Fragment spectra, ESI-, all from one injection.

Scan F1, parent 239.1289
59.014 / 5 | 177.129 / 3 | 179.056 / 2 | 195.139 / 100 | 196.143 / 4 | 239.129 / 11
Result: Ion C13H19O4-, likely [M-H]- of C13H20O4; structure open. Energy setting: 27.5.
Annotated peaks: 59.014 C2H3O2-; 195.139 C12H19O2-; 239.129 C13H19O4- (precursor)

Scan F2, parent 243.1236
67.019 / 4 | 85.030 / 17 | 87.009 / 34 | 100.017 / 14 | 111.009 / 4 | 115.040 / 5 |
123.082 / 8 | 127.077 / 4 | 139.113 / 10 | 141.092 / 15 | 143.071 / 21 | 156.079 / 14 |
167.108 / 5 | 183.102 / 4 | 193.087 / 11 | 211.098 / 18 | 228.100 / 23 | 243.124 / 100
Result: Ion formula C12H19O5-; adduct and structure open. Energy setting: 27.5.
Annotated peaks: 67.019 C4H3O-; 85.030 C4H5O2-; 87.009 C3H3O3-; 111.009 C5H3O3-; 115.040 C5H7O3-; 123.082 C8H11O-; 127.077 C7H11O2-; 139.113 C9H15O-; 141.092 C8H13O2-; 143.071 C7H11O3-; 167.108 C10H15O2-; 183.102 C10H15O3-; 193.087 C11H13O3-; 211.098 C11H15O4-; 228.100 C11H16O5-•; 243.124 C12H19O5- (precursor)

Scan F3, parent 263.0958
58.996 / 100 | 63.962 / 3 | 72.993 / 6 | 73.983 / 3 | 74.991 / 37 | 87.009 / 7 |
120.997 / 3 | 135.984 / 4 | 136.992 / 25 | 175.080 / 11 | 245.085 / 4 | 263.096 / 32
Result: Ion C11H19O5S-, likely [M-H]- of C11H20O5S; structure open. Energy setting: 27.5.
Annotated peaks: 58.996 C2H3S-; 72.993 C2HO3-; 74.991 C2H3OS-; 87.009 C3H3O3-; 136.992 C3H5O4S-; 175.080 C8H15O2S-; 245.085 C11H17O4S-; 263.096 C11H19O5S- (precursor)

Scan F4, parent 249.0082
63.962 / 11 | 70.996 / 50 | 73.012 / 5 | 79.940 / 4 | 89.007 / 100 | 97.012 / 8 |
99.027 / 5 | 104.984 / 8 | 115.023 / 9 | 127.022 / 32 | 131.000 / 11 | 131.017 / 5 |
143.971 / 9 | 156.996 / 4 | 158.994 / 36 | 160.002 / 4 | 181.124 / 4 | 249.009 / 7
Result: Ion formula C9H13O2S3-; adduct and structure open. Energy setting: 27.5.
Annotated peaks: 70.996 C3H3S-; 73.012 C3H5S-; 89.007 C3H5OS-; 97.012 C5H5S-; 99.027 C5H7S-; 104.984 C3H5S2-; 115.023 C5H7OS-; 127.022 C6H7OS-; 131.000 C5H7S2-; 131.017 C5H7O2S-; 158.994 C6H7OS2-; 249.009 C9H13O2S3- (precursor)

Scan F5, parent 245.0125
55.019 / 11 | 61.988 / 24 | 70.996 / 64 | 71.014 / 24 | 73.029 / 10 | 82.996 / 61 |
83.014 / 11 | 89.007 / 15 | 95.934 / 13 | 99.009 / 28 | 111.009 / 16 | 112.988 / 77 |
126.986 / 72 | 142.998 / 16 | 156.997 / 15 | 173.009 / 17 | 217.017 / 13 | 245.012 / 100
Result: Tentative composition C9H9O6S-. Energy setting: 27.5.
Annotated peaks: 55.019 C3H3O-; 70.996 C3H3S-; 71.014 C3H3O2-; 73.029 C3H5O2-; 82.996 C4H3S-; 83.014 C4H3O2-; 89.007 C3H5OS-; 99.009 C4H3O3-; 111.009 C5H3O3-; 112.988 C4HO4-; 126.986 C5H3O2S-; 142.998 C5H3O5-; 156.997 C6H5O3S-; 173.009 C6H5O6-; 217.017 C8H9O5S-; 245.012 C9H9O6S- (precursor)

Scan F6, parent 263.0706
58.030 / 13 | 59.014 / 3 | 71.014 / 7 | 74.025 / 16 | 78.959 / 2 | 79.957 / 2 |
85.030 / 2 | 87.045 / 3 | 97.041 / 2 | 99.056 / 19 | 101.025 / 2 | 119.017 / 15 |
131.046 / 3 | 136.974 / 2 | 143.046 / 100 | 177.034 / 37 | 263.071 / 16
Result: Ion C9H15N2O5S-, likely [M-H]- of C9H16N2O5S; structure open. Energy setting: 27.5.
Annotated peaks: 58.030 C2H4NO-; 71.014 C3H3O2-; 74.025 C2H4NO2-; 99.056 C4H7N2O-; 119.017 C4H7O2S-; 143.046 C5H7N2O3-; 177.034 C5H9N2O3S-; 263.071 C9H15N2O5S- (precursor)
Chance of each structure for C9H16N2O5S [M-H]-: CC(CSCC(N)C(=O)NCC(=O)O)C(=O)O, p=19%; CCC(SCC(N)C(=O)NCC(=O)O)C(=O)O (in silico), p=7%; CC(CC(=O)O)SCC(N)C(=O)NCC(=O)O (in silico), p=4%; other, p=70%

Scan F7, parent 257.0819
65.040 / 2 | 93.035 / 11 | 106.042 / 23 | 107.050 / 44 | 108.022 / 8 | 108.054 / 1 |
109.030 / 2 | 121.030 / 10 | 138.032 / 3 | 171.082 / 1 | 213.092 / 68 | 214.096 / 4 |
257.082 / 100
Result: Ion C15H13O4-, likely [M-H]- of C15H14O4; structure open. Energy setting: 27.5.
Annotated peaks: 93.035 C6H5O-; 106.042 C7H6O-•; 107.050 C7H7O-; 108.022 C6H4O2-•; 121.030 C7H5O2-; 213.092 C14H13O2-; 257.082 C15H13O4- (precursor)

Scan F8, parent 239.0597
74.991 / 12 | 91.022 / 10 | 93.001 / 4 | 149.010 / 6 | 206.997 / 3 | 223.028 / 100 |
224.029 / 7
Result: Level 4: C8H16O6S | [M-H]-. Energy setting: 27.5.
Annotated peaks: 74.991 C2H3OS-; 91.022 C3H7OS-; 93.001 C2H5O2S-; 149.010 C4H5O6-; 223.028 C7H11O6S-

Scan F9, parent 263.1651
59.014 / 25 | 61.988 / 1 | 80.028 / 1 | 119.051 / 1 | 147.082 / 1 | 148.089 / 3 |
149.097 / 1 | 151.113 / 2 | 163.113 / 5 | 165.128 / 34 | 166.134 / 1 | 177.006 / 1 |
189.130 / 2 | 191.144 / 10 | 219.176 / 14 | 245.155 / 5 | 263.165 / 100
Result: Ion C16H23O3-, likely [M-H]- of C16H24O3; structure open. Energy setting: 27.5.
Annotated peaks: 59.014 C2H3O2-; 151.113 C10H15O-; 163.113 C11H15O-; 165.128 C11H17O-; 189.130 C13H17O-; 191.144 C13H19O-; 219.176 C15H23O-; 245.155 C16H21O2-; 263.165 C16H23O3- (precursor)
Chance of each structure for C16H24O3 [M-H]-: dinor-OPDA, CCC=CCC1C(=O)C=CC1CCCCCC(=O)O, p=32%; 7-(2-butyl-5-oxocyclopent-3-en-1-ylidene)heptanoic acid, CCCCC1C=CC(=O)C1=CCCCCCC(=O)O, p=17%; other, p=51%

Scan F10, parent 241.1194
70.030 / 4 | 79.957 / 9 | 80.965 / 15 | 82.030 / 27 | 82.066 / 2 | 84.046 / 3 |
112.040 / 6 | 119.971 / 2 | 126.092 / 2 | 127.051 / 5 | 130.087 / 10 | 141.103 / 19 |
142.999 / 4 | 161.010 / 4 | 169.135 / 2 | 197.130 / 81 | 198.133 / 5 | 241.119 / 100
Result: Ion C11H17N2O4-, likely [M-H]- of C11H18N2O4; structure open. Energy setting: 27.5.
Annotated peaks: 70.030 C3H4NO-; 82.030 C4H4NO-; 112.040 C5H6NO2-; 127.051 C5H7N2O2-; 130.087 C6H12NO2-; 141.103 C7H13N2O-; 197.130 C10H17N2O2-; 241.119 C11H17N2O4- (precursor)
Chance of each structure for C11H18N2O4 [M-H]-: Pyroglutamylleucine, CC(C)CC(NC(=O)C1CCC(=O)N1)C(=O)O, p=41%; PyroglutamylIsoleucine, CCC(C)C(NC(=O)C1CCC(=O)N1)C(=O)O, p=28%; 2-[(5-oxopyrrolidine-2-carbonyl)amino]hexanoic acid, CCCCC(NC(=O)C1CCC(=O)N1)C(=O)O, p=5%; other, p=26%

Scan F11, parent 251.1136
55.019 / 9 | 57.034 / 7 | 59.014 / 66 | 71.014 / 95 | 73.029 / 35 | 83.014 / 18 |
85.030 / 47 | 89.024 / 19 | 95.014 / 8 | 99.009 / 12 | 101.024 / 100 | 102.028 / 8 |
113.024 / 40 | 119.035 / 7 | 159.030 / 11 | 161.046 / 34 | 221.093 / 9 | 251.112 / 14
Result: Ion formula C10H19O7-; adduct and structure open. Energy setting: 27.5.
Annotated peaks: 55.019 C3H3O-; 57.034 C3H5O-; 59.014 C2H3O2-; 71.014 C3H3O2-; 73.029 C3H5O2-; 83.014 C4H3O2-; 85.030 C4H5O2-; 89.024 C3H5O3-; 95.014 C5H3O2-; 99.009 C4H3O3-; 101.024 C4H5O3-; 113.024 C5H5O3-; 119.035 C4H7O4-; 161.046 C6H9O5-; 251.112 C10H19O7- (precursor)

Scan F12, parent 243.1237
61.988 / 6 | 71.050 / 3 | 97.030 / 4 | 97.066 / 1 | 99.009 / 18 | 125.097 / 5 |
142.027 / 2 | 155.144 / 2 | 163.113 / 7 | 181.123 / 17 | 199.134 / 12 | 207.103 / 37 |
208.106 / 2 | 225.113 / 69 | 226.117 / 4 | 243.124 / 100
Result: [M-H]-, C12H20O5, O=C(O)CCCCCCCC(=O)CCC(=O)O, 4-Oxododecanedioic acid [level 2] A positional isomer or stereoisomer could give the same spectrum. Energy setting: 27.5.
Annotated peaks: 71.050 C4H7O-; 97.030 C5H5O2-; 97.066 C6H9O-; 99.009 C4H3O3- (piece *C(=O)CCC(=O)O); 125.097 C8H13O-; 155.144 C10H19O-; 163.113 C11H15O-; 181.123 C11H17O2-; 199.134 C11H19O3-; 207.103 C12H15O3-; 225.113 C12H17O4-; 243.124 C12H19O5- (precursor)

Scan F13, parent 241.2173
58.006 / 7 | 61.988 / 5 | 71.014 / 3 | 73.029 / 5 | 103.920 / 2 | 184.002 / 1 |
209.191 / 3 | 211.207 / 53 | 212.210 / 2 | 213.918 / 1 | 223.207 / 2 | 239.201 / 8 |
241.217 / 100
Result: Ion formula C15H29O2-; adduct and structure open. Energy setting: 27.5.
Annotated peaks: 71.014 C3H3O2-; 73.029 C3H5O2-; 209.191 C14H25O-; 211.207 C14H27O-; 241.217 C15H29O2- (precursor)

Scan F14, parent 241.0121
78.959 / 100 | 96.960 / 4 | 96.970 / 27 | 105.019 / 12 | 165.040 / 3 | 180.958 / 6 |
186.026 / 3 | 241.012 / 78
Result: Ion C6H10O8P-, likely [M-H]- of C6H11O8P; structure open. Energy setting: 27.5.
Annotated peaks: 78.959 O3P-; 96.970 H2O4P-; 105.019 C3H5O4-; 241.012 C6H10O8P- (precursor)
Chance of each structure for C6H11O8P [M-H]-: O=P1(O)OC2OC(C(O)CO)C(O)C2O1, p=16%; Inositol cyclic phosphate, O=P1(O)OC2C(O)C(O)C(O)C(O)C2O1, p=10%; O=P1(O)OC2OC(CO)C(O)C(O)C2O1, p=6%; other, p=68%

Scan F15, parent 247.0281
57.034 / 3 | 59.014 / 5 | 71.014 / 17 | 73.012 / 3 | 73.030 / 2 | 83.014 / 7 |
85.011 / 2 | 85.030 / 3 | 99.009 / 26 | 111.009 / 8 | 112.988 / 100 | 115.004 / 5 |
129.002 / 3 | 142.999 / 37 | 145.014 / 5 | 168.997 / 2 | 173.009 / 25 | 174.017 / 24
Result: Tentative composition C9H11O6S-. Energy setting: 27.5.
Annotated peaks: 59.014 C2H3O2-; 71.014 C3H3O2-; 83.014 C4H3O2-; 99.009 C4H3O3-; 111.009 C5H3O3-; 112.988 C4HO4-; 115.004 C4H3O4-; 142.999 C5H3O5-; 145.014 C5H5O5-; 173.009 C6H5O6-; 174.017 C6H6O6-•

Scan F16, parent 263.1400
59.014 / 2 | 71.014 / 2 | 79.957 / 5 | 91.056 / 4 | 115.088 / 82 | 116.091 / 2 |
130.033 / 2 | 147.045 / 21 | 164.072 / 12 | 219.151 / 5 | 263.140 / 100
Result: [M-H]- of Valylphenylalanine (C14H20N2O3); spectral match. CC(C)C(N)C(=O)NC(Cc1ccccc1)C(=O)O. Energy setting: 27.5.
Annotated peaks: 91.056 C7H7- (piece *Cc1ccccc1); 115.088 C5H11N2O- (piece *NC(=O)C(N)C(C)C); 147.045 C9H7O2- (piece *C(Cc1ccccc1)C(=O)O); 164.072 C9H10NO2- (piece *NC(Cc1ccccc1)C(=O)O); 219.151 C13H19N2O-; 263.140 C14H19N2O3- (precursor)

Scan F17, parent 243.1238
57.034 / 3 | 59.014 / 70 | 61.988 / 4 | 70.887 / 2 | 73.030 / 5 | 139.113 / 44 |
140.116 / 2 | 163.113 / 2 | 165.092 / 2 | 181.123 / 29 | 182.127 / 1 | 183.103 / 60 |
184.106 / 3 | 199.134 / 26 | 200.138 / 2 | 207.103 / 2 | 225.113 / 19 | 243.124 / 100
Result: Ion formula C12H19O5-; adduct and structure open. Energy setting: 27.5.
Annotated peaks: 57.034 C3H5O-; 59.014 C2H3O2-; 73.030 C3H5O2-; 139.113 C9H15O-; 181.123 C11H17O2-; 183.103 C10H15O3-; 199.134 C11H19O3-; 225.113 C12H17O4-; 243.124 C12H19O5- (precursor)

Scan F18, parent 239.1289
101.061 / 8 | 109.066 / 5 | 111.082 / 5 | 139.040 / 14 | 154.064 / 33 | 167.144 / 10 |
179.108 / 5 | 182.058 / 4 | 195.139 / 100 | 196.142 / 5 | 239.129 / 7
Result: Ion C13H19O4-, likely [M-H]- of C13H20O4; structure open. Energy setting: 27.5.
Annotated peaks: 101.061 C5H9O2-; 109.066 C7H9O-; 111.082 C7H11O-; 139.040 C7H7O3-; 154.064 C8H10O3-•; 167.144 C11H19O-; 179.108 C11H15O2-; 195.139 C12H19O2-; 239.129 C13H19O4- (precursor)
Chance of each structure for C13H20O4 [M-H]-: CC(C)CC(=O)C1=C(O)C(CC(C)C)OC1=O, p=7%; CC(C)(C)C(=O)C1(O)OC(=O)C=C1C(C)(C)C (in silico), p=7%; other, p=86%

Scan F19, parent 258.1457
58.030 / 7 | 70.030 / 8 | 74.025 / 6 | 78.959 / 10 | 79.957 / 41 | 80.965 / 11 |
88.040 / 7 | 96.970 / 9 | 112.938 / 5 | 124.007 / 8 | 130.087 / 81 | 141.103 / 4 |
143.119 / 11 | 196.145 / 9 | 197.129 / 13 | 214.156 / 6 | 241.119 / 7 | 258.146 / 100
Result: Ion C11H20N3O4-, likely [M-H]- of C11H21N3O4; structure open. Energy setting: 27.5.
Annotated peaks: 58.030 C2H4NO-; 70.030 C3H4NO-; 74.025 C2H4NO2-; 88.040 C3H6NO2-; 130.087 C6H12NO2-; 141.103 C7H13N2O-; 143.119 C7H15N2O-; 196.145 C10H18N3O-; 197.129 C10H17N2O2-; 214.156 C10H20N3O2-; 241.119 C11H17N2O4-; 258.146 C11H20N3O4- (precursor)

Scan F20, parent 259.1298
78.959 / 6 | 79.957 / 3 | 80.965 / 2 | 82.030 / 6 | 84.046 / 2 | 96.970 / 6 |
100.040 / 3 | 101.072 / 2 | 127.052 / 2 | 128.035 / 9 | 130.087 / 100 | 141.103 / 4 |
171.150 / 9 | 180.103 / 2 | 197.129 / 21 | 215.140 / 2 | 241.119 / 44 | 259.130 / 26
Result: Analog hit: 2-(3-carboxypropanoylamino)-3-methylpentanoic acid | CCC(C)C(N=C(O)CCC(=O)O)C(=O)O | [M-H]- | delta +29.0265 | +CH3N. So [M-H]- of C11H20N2O5. The link is tentative. Energy setting: 27.5.
Annotated peaks: 82.030 C4H4NO-; 84.046 C4H6NO-; 101.072 C4H9N2O-; 127.052 C5H7N2O2-; 128.035 C5H6NO3-; 130.087 C6H12NO2-; 171.150 C9H19N2O-; 197.129 C10H17N2O2-; 241.119 C11H17N2O4-; 259.130 C11H19N2O5- (precursor)

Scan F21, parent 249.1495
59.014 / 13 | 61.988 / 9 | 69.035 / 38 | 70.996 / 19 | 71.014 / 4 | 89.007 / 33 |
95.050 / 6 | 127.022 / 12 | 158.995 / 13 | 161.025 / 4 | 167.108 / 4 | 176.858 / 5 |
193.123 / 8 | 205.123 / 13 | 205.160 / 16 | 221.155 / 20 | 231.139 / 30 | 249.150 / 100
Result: Ion formula C15H21O3-; adduct and structure open. Energy setting: 27.5.
Annotated peaks: 59.014 C2H3O2-; 69.035 C4H5O-; 71.014 C3H3O2-; 95.050 C6H7O-; 167.108 C10H15O2-; 193.123 C12H17O2-; 205.123 C13H17O2-; 205.160 C14H21O-; 221.155 C14H21O2-; 231.139 C15H19O2-; 249.150 C15H21O3- (precursor)

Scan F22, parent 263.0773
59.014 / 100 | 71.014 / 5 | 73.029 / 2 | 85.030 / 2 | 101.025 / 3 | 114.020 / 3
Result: Ion C10H15O8-, likely [M-H]- of C10H16O8; structure open. Energy setting: 27.5.
Annotated peaks: 59.014 C2H3O2-; 71.014 C3H3O2-

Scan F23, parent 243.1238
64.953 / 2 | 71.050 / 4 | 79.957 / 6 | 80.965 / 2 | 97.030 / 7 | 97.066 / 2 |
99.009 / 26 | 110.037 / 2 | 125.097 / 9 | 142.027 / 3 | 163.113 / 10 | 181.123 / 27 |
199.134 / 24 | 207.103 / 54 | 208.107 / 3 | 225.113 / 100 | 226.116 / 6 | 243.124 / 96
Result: 4-Oxododecanedioic acid, C12H20O5, [M-H]-, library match (level 2). SMILES O=C(O)CCCCCCCC(=O)CCC(=O)O. Energy setting: 27.5.
Annotated peaks: 71.050 C4H7O-; 97.030 C5H5O2-; 97.066 C6H9O-; 99.009 C4H3O3- (piece *C(=O)CCC(=O)O); 125.097 C8H13O-; 163.113 C11H15O-; 181.123 C11H17O2-; 199.134 C11H19O3-; 207.103 C12H15O3-; 225.113 C12H17O4-; 243.124 C12H19O5- (precursor)

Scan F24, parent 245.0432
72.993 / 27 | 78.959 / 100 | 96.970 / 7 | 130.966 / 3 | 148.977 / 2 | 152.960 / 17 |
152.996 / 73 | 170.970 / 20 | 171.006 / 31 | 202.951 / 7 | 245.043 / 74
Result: Ion formula C6H14O8P-; adduct and structure open. Energy setting: 27.5.
Annotated peaks: 72.993 C2HO3-; 78.959 O3P-; 96.970 H2O4P-; 152.996 C3H6O5P-; 170.970 C2H4O7P-; 171.006 C3H8O6P-; 245.043 C6H14O8P- (precursor)

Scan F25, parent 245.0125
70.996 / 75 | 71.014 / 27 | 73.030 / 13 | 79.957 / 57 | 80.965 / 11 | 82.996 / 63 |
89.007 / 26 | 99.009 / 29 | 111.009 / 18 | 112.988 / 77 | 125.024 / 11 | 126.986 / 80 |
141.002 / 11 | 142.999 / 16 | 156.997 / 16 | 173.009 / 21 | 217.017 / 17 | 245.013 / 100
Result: Tentative composition C9H9O6S-. Energy setting: 27.5.
Annotated peaks: 70.996 C3H3S-; 71.014 C3H3O2-; 73.030 C3H5O2-; 80.965 HO3S-; 82.996 C4H3S-; 89.007 C3H5OS-; 99.009 C4H3O3-; 111.009 C5H3O3-; 112.988 C4HO4-; 125.024 C6H5O3-; 126.986 C5H3O2S-; 141.002 C6H5O2S-; 142.999 C5H3O5-; 156.997 C6H5O3S-; 173.009 C6H5O6-; 217.017 C8H9O5S-; 245.013 C9H9O6S- (precursor)

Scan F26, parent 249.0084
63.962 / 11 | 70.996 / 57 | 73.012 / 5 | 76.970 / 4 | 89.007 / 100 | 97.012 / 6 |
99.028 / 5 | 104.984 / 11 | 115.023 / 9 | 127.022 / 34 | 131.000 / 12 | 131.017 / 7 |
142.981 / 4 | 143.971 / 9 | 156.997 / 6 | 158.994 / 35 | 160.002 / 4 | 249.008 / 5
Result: Ion formula C9H13O2S3-; adduct and structure open. Energy setting: 27.5.
Annotated peaks: 70.996 C3H3S-; 73.012 C3H5S-; 89.007 C3H5OS-; 97.012 C5H5S-; 99.028 C5H7S-; 104.984 C3H5S2-; 115.023 C5H7OS-; 127.022 C6H7OS-; 131.000 C5H7S2-; 131.017 C5H7O2S-; 158.994 C6H7OS2-; 249.008 C9H13O2S3- (precursor)

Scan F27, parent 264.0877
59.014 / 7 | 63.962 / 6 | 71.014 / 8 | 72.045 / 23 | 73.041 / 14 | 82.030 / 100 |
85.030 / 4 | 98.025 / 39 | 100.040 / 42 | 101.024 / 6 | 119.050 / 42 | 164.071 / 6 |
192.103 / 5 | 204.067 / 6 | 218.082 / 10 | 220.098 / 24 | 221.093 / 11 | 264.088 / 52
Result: Ion formula C13H14NO5-; adduct and structure open. Energy setting: 27.5.
Annotated peaks: 59.014 C2H3O2-; 71.014 C3H3O2-; 72.045 C3H6NO-; 82.030 C4H4NO-; 85.030 C4H5O2-; 98.025 C4H4NO2-; 100.040 C4H6NO2-; 101.024 C4H5O3-; 119.050 C8H7O-; 164.071 C9H10NO2-; 192.103 C11H14NO2-; 204.067 C11H10NO3-; 218.082 C12H12NO3-; 220.098 C12H14NO3-; 264.088 C13H14NO5- (precursor)

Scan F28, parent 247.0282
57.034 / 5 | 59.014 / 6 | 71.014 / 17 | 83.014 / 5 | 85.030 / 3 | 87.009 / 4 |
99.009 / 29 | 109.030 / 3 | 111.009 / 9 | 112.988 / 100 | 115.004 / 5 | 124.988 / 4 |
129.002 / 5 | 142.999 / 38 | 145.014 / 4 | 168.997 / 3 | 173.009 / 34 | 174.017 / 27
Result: Tentative composition C9H11O6S-. Energy setting: 27.5.
Annotated peaks: 57.034 C3H5O-; 59.014 C2H3O2-; 71.014 C3H3O2-; 83.014 C4H3O2-; 87.009 C3H3O3-; 99.009 C4H3O3-; 111.009 C5H3O3-; 112.988 C4HO4-; 115.004 C4H3O4-; 129.002 C5H5O2S-; 142.999 C5H3O5-; 173.009 C6H5O6-; 174.017 C6H6O6-•

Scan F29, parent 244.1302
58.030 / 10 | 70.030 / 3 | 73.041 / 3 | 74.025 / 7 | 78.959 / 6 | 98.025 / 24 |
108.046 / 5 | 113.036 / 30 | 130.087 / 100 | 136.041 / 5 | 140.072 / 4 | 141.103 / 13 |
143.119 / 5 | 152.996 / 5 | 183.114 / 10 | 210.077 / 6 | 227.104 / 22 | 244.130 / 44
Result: Ion formula C10H18N3O4-; adduct and structure open. Energy setting: 27.5.
Annotated peaks: 58.030 C2H4NO-; 74.025 C2H4NO2-; 98.025 C4H4NO2-; 108.046 C6H6NO-; 113.036 C4H5N2O2-; 130.087 C6H12NO2-; 136.041 C7H6NO2-; 141.103 C7H13N2O-; 143.119 C7H15N2O-; 183.114 C9H15N2O2-; 227.104 C10H15N2O4-; 244.130 C10H18N3O4- (precursor)

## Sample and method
Study organism: Allium macrostemon
MS platform: Q Exactive
Project: Reference metabolome of Allium macrostemon, several tissues, redundant spectra removed
